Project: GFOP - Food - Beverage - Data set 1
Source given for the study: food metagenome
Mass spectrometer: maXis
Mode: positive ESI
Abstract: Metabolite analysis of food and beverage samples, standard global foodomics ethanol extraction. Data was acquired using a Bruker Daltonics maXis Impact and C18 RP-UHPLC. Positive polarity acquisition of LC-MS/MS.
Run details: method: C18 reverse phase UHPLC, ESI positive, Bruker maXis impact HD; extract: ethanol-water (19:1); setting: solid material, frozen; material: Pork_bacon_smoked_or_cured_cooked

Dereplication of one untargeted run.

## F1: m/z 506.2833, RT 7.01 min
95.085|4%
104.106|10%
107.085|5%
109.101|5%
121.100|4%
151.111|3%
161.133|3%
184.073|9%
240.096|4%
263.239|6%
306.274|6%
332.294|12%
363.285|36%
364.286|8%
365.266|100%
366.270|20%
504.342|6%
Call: Ion formula C24H45NO8P+; adduct and structure open. Likely class: Glycerophospholipids. (p = 0.93).
Peak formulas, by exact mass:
- 104.106 C5H14NO+
- 107.085 C8H11+
- 109.101 C8H13+
- 184.073 C5H15NO4P+
- 263.239 C18H31O+
- 332.294 C22H38NO+
- 363.285 C23H39O3+
- 365.266 C22H37O4+

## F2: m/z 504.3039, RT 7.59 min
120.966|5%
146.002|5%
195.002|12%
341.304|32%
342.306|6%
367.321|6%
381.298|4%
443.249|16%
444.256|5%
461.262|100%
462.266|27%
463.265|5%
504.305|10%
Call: Lipid LPE 18:0 (C23H48NO7P, [M+Na]+), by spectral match.
Peak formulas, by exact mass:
- 195.002 C3H9NaO6P+
- 341.304 C21H41O3+
- 381.298 C21H42NaO4+
- 443.249 C21H41NaO6P+
- 461.262 C21H43NaO7P+
- 504.305 C23H48NNaO7P+ precursor

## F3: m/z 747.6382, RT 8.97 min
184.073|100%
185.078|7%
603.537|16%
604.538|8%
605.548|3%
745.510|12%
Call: SM 37:0;O2, C42H87N2O6P, [M+H]+; sphingomyelin by its class-specific fragments.
Peak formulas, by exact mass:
- 604.538 C35H75NO4P+

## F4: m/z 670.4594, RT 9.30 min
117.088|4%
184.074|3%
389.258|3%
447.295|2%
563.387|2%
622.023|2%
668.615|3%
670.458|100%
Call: Unassigned.

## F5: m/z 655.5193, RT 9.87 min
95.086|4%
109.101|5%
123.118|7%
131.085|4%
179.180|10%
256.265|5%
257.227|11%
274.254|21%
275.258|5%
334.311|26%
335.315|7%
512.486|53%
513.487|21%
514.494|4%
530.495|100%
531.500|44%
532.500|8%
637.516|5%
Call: Unknown.

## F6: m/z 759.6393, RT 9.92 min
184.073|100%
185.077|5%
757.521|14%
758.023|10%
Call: C43H88N2O6P+; most likely C43H87N2O6P as [M+H]+. No structure assigned. Likely class: Sphingolipids. (p = 1.00)

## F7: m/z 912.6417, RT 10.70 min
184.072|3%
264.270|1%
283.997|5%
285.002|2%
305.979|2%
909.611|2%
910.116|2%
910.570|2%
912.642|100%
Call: phosphatidylcholine; PC 46:9; C54H90NO8P; [M+H]+.
Peak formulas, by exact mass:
- 184.072 C5H15NO4P+
- 264.270 C18H34N+
- 283.997 C10H7NO7P+
- 912.642 C54H91NO8P+ precursor

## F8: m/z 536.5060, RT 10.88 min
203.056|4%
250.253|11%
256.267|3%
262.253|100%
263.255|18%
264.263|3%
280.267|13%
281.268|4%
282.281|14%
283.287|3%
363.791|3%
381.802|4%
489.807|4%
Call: C34H66NO3+; most likely C34H65NO3 as [M+H]+. No structure assigned. (p = 0.97).
Peak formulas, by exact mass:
- 250.253 C17H32N+
- 262.253 C18H32N+
- 282.281 C18H36NO+

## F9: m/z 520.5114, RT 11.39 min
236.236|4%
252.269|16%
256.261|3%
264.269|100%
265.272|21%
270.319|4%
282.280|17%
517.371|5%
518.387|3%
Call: [M+H-H2O]+ of Cer 18:1;O2/16:0, C34H67NO3; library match, given at the level the spectrum supports. Double-bond positions are not determined.
Peak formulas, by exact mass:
- 252.269 C17H34N+
- 256.261 C16H34NO+
- 264.269 C18H34N+
- 282.280 C18H36NO+

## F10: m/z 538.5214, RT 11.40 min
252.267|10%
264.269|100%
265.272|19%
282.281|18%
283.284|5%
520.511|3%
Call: Lipid Cer 18:1;O2/16:0 (C34H67NO3, [M+H]+), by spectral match.
Peak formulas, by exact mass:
- 252.267 C17H34N+
- 264.269 C18H34N+
- 282.281 C18H36NO+
- 520.511 C34H66NO2+
